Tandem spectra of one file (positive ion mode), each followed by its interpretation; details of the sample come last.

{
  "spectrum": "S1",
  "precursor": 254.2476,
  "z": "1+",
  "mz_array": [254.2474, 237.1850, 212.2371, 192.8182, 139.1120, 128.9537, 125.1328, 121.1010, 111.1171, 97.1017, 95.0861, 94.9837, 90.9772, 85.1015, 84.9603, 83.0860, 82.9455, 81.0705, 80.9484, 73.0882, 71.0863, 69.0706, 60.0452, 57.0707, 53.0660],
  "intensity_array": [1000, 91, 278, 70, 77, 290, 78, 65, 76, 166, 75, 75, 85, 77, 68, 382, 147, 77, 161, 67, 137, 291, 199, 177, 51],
  "ion": ["C16H32NO+ precursor", "", "C14H30N+ loss of C2H2O", "", "C9H15O+", "", "C9H17+", "C9H13+", "C8H15+", "C7H13+", "C7H11+", "", "", "C6H13+", "", "C6H11+", "", "C6H9+", "", "", "C5H11+", "C5H9+", "C2H6NO+", "C4H9+", ""]
}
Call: The ion is C16H32NO+. RT 5.2 min.
Structure candidates, most likely first: N-[(Z)-tetradec-9-enyl]acetamide, CCCCC=CCCCCCCCCNC(C)=O as [M+H]+: 0.12; N-(3-hydroxytetradecan-2-yl)acetamide, CCCCCCCCCCCC(O)C(C)NC(C)=O as [M+H-H2O]+: 0.07; none of these: 0.81

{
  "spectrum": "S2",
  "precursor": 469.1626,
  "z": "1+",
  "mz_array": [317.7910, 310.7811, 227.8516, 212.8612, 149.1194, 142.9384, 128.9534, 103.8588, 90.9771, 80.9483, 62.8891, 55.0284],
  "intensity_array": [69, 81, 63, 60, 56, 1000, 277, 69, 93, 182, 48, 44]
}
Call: Unassigned. RT 4.0 min.

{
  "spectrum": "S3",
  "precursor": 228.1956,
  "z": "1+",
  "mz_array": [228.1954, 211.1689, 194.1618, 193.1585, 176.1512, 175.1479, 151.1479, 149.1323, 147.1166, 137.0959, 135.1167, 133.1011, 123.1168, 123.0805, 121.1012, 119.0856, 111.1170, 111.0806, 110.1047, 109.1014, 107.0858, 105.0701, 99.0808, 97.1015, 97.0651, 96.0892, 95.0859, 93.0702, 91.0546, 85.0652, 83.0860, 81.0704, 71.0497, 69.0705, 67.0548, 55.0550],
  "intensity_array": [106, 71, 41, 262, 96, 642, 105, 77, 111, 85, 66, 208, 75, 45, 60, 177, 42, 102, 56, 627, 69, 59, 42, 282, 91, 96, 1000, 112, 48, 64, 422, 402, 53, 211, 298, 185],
  "ion": ["C13H26NO2+ precursor", "C13H23O2+ loss of NH3", "", "C13H21O+ loss of H2O + NH3", "", "C13H19+ loss of 2 H2O + NH3", "C11H19+ loss of C2H7NO2", "C11H17+ loss of C2H9NO2", "C11H15+ loss of C2H11NO2", "", "C10H15+ loss of C3H11NO2", "C10H13+ loss of C3H13NO2", "C9H15+", "C8H11O+", "C9H13+", "C9H11+", "C8H15+", "C7H11O+", "", "C8H13+", "C8H11+", "C8H9+", "C6H11O+", "C7H13+", "C6H9O+", "", "C7H11+", "C7H9+", "C7H7+", "C5H9O+", "C6H11+", "C6H9+", "C4H7O+", "C5H9+", "C5H7+", "C4H7+"]
}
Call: The ion is C13H26NO2+. Likely class: Fatty Acyls. RT 4.1 min.

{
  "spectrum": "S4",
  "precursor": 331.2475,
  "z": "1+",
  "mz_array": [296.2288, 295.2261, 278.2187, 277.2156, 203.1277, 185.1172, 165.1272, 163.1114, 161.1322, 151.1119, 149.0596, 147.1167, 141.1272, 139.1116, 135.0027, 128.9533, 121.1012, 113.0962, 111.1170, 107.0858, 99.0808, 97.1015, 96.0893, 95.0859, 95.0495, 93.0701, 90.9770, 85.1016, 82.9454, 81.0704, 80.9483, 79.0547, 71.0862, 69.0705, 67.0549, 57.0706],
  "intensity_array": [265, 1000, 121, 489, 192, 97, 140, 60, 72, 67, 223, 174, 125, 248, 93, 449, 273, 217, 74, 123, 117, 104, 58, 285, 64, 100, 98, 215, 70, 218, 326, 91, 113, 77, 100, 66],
  "ion": ["", "C18H31O3+ loss of 2 H2O", "", "C18H29O2+ loss of 3 H2O", "C10H19O4+", "C10H17O3+", "C11H17O+", "C11H15O+", "C12H17+", "C10H15O+", "C9H9O2+", "C11H15+", "C9H17O+", "C9H15O+", "", "", "C9H13+", "C7H13O+", "C8H15+", "C8H11+", "C6H11O+", "C7H13+", "", "C7H11+", "C6H7O+", "C7H9+", "", "C6H13+", "", "C6H9+", "", "C6H7+", "C5H11+", "C5H9+", "C5H7+", "C4H9+"]
}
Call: Ion C18H35O5+, likely [M+H]+ of C18H34O5; structure open. RT 4.1 min.

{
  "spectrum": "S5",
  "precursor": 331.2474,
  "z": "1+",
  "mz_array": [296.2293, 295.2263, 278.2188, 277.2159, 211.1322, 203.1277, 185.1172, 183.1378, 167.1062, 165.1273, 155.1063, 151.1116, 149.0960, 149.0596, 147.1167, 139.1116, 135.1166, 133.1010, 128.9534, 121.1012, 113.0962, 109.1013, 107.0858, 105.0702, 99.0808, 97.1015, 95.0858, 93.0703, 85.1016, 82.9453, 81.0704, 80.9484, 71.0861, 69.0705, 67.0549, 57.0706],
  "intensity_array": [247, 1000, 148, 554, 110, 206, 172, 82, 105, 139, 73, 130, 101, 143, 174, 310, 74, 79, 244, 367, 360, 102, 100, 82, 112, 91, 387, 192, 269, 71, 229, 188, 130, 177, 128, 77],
  "ion": ["", "C18H31O3+ loss of 2 H2O", "", "C18H29O2+ loss of 3 H2O", "", "C10H19O4+", "", "C11H19O2+", "C10H15O2+", "C11H17O+", "", "C10H15O+", "C10H13O+", "C9H9O2+", "C11H15+", "C9H15O+", "C10H15+", "C10H13+", "", "C9H13+", "C7H13O+", "C8H13+", "C8H11+", "", "C6H11O+", "C7H13+", "C7H11+", "C7H9+", "C6H13+", "", "C6H9+", "", "C5H11+", "C5H9+", "C5H7+", "C4H9+"]
}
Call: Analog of FA 18:1;O2; mass difference +15.9949, +O. 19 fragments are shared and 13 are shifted. That gives C18H34O5 ([M+H]+). The scaffold is a hypothesis. RT 4.4 min.

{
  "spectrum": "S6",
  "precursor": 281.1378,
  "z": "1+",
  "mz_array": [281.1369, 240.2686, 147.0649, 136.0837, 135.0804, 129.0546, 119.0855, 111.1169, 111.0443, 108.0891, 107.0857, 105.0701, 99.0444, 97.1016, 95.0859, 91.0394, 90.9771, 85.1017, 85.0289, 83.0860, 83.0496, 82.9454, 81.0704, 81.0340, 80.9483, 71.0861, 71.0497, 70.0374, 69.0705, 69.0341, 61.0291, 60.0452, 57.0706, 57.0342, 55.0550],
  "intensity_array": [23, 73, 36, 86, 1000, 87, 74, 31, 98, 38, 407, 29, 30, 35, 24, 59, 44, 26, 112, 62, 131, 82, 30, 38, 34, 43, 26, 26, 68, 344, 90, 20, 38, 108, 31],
  "ion": ["C15H21O5+ precursor", "", "", "", "C9H11O+", "C6H9O3+", "C9H11+", "", "C6H7O2+", "", "C8H11+", "", "", "", "", "C3H7O3+", "", "", "C4H5O2+", "C6H11+", "C5H7O+", "", "", "", "", "C5H11+", "", "", "C5H9+", "C4H5O+", "C2H5O2+", "", "", "C3H5O+", ""]
}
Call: The ion is C15H21O5+. RT 4.8 min.
Structure candidates for C15H22O6 [M+H-H2O]+, most likely first: Cc1ccc(C2OC(CO)C(O)C(C(O)CO)O2)cc1C: 0.27; Cc1ccc(C2OCC(O)C(C(O)C(O)CO)O2)cc1C: 0.09; Cc1ccc(C2OCC(O)C(C(O)C(O)CO)O2)c(C)c1: 0.07; none of these: 0.57

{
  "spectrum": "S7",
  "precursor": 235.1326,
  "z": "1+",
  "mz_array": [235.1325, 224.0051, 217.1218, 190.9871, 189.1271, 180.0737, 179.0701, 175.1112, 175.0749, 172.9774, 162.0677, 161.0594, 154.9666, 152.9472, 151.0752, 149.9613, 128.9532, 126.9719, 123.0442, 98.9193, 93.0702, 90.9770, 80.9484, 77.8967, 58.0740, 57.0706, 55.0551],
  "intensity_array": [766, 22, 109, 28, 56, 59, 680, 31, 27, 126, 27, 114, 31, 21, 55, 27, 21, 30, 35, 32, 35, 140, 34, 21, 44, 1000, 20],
  "ion": ["C14H19O3+ precursor", "", "C14H17O2+ loss of H2O", "", "C13H17O+ loss of CH2O2", "", "C10H11O3+ loss of C4H8", "", "", "", "", "C10H9O2+ loss of C4H10O", "", "", "C9H11O2+ loss of C5H8O", "", "", "", "", "", "", "", "", "", "", "C4H9+", ""]
}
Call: Ion C14H19O3+, likely [M+H]+ of C14H18O3; structure open. RT 4.6 min.
Structure candidates for C14H18O3 [M+H]+, most likely first: 7-tert-butyl-5,8-dihydroxy-3,4-dihydro-2H-naphthalen-1-one, CC(C)(C)c1cc(O)c2c(c1O)C(=O)CCC2: 0.09; 1-(3-acetyl-5-tert-butyl-2-hydroxyphenyl)ethanone, CC(=O)c1cc(C(C)(C)C)cc(C(C)=O)c1O: 0.04; CC(C)(C)c1cc(C(=O)O)c(O)c2c1CCC2: 0.04; none of these: 0.83

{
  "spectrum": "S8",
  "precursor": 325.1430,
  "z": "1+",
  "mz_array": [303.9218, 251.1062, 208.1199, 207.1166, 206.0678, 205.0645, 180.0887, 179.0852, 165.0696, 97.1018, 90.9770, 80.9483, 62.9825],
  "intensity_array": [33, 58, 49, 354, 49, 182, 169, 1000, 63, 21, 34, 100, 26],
  "ion": ["", "C17H15O2+ loss of C3H6O2", "", "C16H15+", "", "C15H9O+", "", "C14H11+", "C13H9+", "", "", "", ""]
}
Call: Ion C20H21O4+, likely [M+H]+ of C20H20O4; structure open. RT 5.4 min.
Structure candidates for C20H20O4 [M+H]+, most likely first: ethyl 9-(2-ethoxy-2-oxoethyl)fluorene-9-carboxylate, CCOC(=O)CC1(C(=O)OCC)c2ccccc2-c2ccccc21: 0.30; CCOC(=O)C1(C(=O)OCC)Cc2ccccc2-c2ccccc21 (in silico): 0.08; diethyl 2-(9H-fluoren-9-yl)propanedioate, CCOC(=O)C(C(=O)OCC)C1c2ccccc2-c2ccccc21: 0.07; none of these: 0.55

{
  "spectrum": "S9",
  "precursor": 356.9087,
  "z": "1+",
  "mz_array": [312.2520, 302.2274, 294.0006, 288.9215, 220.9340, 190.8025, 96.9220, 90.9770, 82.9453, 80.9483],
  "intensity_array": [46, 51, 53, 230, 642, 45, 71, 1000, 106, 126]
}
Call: No annotation. RT 4.5 min.

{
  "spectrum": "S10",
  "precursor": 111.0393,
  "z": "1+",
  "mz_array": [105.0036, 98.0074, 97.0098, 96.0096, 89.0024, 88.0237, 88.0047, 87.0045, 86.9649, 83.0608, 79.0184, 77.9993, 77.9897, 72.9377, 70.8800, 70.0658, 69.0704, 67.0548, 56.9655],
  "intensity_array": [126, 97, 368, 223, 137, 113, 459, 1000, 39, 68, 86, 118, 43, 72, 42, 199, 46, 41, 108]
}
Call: Not annotated. RT 4.0 min.

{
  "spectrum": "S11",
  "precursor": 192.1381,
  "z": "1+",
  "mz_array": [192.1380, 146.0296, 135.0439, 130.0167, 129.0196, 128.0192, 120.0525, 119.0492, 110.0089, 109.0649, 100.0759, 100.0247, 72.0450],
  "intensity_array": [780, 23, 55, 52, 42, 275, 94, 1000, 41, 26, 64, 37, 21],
  "ion": ["C12H18NO+ precursor", "", "", "", "", "", "", "C8H7O+ loss of C4H11N", "", "", "C5H10NO+ loss of C7H8", "", ""]
}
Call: The ion is C12H18NO+. Likely class: Benzene and substituted derivatives. RT 3.9 min.

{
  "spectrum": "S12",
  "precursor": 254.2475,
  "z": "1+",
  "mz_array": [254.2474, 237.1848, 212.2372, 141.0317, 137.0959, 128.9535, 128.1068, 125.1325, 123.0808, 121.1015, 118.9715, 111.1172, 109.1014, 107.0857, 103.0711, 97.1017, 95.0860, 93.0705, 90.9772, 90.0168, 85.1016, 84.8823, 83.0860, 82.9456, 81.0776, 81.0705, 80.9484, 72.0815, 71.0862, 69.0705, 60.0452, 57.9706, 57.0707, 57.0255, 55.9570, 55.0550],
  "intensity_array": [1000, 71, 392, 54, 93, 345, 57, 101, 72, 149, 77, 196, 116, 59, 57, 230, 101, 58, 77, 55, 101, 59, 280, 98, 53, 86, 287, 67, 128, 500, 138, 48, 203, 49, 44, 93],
  "ion": ["C16H32NO+ precursor", "", "C14H30N+ loss of C2H2O", "", "C9H13O+", "", "C7H14NO+", "C9H17+", "C8H11O+", "C9H13+", "", "C8H15+", "C8H13+", "C8H11+", "", "C7H13+", "C7H11+", "C7H9+", "", "", "C6H13+", "", "C6H11+", "", "", "C6H9+", "", "C4H10N+", "C5H11+", "C5H9+", "C2H6NO+", "", "C4H9+", "", "", "C4H7+"]
}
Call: The ion is C16H32NO+. RT 4.3 min.
Structure candidates, most likely first: N-[(Z)-tetradec-9-enyl]acetamide, CCCCC=CCCCCCCCCNC(C)=O as [M+H]+: 0.12; N-(3-hydroxytetradecan-2-yl)acetamide, CCCCCCCCCCCC(O)C(C)NC(C)=O as [M+H-H2O]+: 0.07; none of these: 0.81

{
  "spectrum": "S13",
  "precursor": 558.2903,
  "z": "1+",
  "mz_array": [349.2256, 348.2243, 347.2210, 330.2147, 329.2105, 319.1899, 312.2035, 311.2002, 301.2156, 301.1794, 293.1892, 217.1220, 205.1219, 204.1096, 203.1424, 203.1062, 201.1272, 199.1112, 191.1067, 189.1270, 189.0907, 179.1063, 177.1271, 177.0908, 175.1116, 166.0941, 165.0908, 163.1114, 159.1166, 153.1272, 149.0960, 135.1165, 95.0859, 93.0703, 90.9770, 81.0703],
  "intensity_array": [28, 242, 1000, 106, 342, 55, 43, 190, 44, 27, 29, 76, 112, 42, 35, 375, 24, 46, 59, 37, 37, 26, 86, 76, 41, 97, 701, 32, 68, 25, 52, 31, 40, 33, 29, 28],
  "ion": ["", "", "C21H31O4+", "", "C21H29O3+", "C19H27O4+", "", "", "C20H29O2+", "", "", "C14H17O2+", "C13H17O2+", "", "", "C13H15O2+", "", "C14H15O+", "C12H15O2+", "", "", "", "C12H17O+", "C11H13O2+", "C12H15O+", "", "C10H13O2+", "", "C12H15+", "", "C10H13O+", "", "", "", "", ""]
}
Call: Ion C27H44NO11+, likely [M+NH4]+ of C27H40O11; structure open. RT 4.0 min.

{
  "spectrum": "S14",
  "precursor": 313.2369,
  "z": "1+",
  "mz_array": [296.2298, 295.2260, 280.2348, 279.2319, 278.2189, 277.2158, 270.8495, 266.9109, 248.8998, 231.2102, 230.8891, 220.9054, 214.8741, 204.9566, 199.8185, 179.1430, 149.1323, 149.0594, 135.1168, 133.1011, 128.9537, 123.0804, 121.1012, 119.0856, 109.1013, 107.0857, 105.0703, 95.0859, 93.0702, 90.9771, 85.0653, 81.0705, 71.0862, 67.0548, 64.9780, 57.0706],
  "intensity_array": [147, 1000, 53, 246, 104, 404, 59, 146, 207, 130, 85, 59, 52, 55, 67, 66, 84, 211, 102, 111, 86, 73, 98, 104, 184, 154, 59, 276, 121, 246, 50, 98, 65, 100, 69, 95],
  "ion": ["", "C18H31O3+ loss of H2O", "", "", "", "C18H29O2+ loss of 2 H2O", "", "", "", "C17H27+ loss of CH6O4", "", "", "", "", "", "C12H19O+", "C11H17+", "C9H9O2+", "C10H15+", "C10H13+", "", "C8H11O+", "C9H13+", "C9H11+", "C8H13+", "C8H11+", "C8H9+", "C7H11+", "C7H9+", "", "C5H9O+", "C6H9+", "C5H11+", "C5H7+", "", "C4H9+"]
}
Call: Ion C18H33O4+, likely [M+H]+ of C18H32O4; structure open. RT 5.1 min.

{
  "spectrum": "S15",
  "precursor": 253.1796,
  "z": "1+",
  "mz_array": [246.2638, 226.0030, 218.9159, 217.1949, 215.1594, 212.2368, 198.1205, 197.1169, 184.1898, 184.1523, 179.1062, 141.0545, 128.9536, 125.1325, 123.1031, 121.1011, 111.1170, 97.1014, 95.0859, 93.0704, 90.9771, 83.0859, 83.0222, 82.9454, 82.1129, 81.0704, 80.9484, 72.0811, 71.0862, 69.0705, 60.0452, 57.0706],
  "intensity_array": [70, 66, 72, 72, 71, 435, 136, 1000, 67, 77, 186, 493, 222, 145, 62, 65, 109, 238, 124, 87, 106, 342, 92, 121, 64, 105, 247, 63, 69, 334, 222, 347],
  "ion": ["", "", "", "", "", "", "", "C11H17O3+ loss of C4H8", "", "", "C11H15O2+ loss of C4H10O", "C7H9O3+", "", "C9H17+", "", "C9H13+", "C8H15+", "C7H13+", "C7H11+", "C7H9+", "", "C6H11+", "", "", "", "C6H9+", "", "", "C5H11+", "C5H9+", "", "C4H9+"]
}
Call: Ion C15H25O3+, likely [M+H]+ of C15H24O3; structure open. RT 5.0 min.

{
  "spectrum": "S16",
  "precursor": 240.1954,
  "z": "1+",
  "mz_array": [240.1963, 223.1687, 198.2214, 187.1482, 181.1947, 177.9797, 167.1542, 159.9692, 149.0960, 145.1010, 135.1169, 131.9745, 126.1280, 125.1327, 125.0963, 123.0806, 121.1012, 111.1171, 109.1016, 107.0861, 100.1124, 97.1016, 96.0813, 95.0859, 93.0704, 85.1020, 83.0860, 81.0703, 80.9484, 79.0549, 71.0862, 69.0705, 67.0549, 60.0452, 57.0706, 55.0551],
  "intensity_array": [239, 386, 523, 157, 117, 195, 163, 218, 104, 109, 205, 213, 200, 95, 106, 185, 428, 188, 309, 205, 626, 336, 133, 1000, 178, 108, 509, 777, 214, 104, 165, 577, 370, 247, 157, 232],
  "ion": ["C14H26NO2+ precursor", "C14H23O2+ loss of NH3", "", "C14H19+ loss of 2 H2O + NH3", "C13H25+ loss of CHNO2", "", "", "", "", "C11H13+ loss of C3H13NO2", "C10H15+", "", "", "C9H17+", "C8H13O+", "C8H11O+", "C9H13+", "C8H15+", "C8H13+", "C8H11+", "", "C7H13+", "", "C7H11+", "C7H9+", "C6H13+", "C6H11+", "C6H9+", "", "C6H7+", "C5H11+", "C5H9+", "C5H7+", "", "C4H9+", "C4H7+"]
}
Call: The ion is C14H26NO2+. RT 4.2 min.

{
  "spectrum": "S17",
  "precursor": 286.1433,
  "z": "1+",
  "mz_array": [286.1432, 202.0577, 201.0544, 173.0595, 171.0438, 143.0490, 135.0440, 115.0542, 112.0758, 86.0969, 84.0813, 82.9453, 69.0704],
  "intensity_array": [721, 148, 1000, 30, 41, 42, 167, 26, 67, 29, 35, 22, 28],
  "ion": ["C17H20NO3+ precursor", "", "C12H9O3+ (piece *C(=O)C=CC=Cc1ccc2c(c1)OCO2)", "C11H9O2+ (piece *C=CC=Cc1ccc2c(c1)OCO2)", "C11H7O2+", "C10H7O+", "C8H7O2+", "C9H7+", "C6H10NO+ (piece *C(=O)N1CCCCC1)", "C5H12N+ (piece *N1CCCCC1)", "C5H10N+ tetrahydropyridinium (piperidine type)", "", ""]
}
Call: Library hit: Piperine; C17H19NO3; [M+H]+; O=C(C=CC=Cc1ccc2c(c1)OCO2)N1CCCCC1. RT 4.6 min.

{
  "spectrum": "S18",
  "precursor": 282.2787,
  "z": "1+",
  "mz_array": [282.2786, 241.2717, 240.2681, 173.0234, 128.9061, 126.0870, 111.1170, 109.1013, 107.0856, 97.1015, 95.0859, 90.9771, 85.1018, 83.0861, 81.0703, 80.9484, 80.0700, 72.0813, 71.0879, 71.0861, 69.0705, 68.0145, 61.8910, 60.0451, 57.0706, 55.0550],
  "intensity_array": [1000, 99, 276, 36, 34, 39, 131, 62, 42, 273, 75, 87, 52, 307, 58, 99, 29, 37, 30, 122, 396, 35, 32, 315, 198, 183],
  "ion": ["C18H36NO+ precursor", "", "C16H34N+ loss of C2H2O", "", "", "", "C8H15+", "C8H13+", "C8H11+", "C7H13+", "C7H11+", "", "C6H13+", "C6H11+", "C6H9+", "", "", "C4H10N+", "", "C5H11+", "C5H9+", "", "", "C2H6NO+", "C4H9+", "C4H7+"]
}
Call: The ion is C18H36NO+. RT 5.1 min.
Structure candidates, most likely first: N-[(E)-hexadec-2-enyl]acetamide, CCCCCCCCCCCCCC=CCNC(C)=O as [M+H]+: 0.44; N-[(2S,3R)-3-hydroxyhexadecan-2-yl]acetamide, CCCCCCCCCCCCCC(O)C(C)NC(C)=O as [M+H-H2O]+: 0.08; none of these: 0.48

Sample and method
Organism: Homo sapiens
Instrument: Q Exactive
Material: blood plasma
Study: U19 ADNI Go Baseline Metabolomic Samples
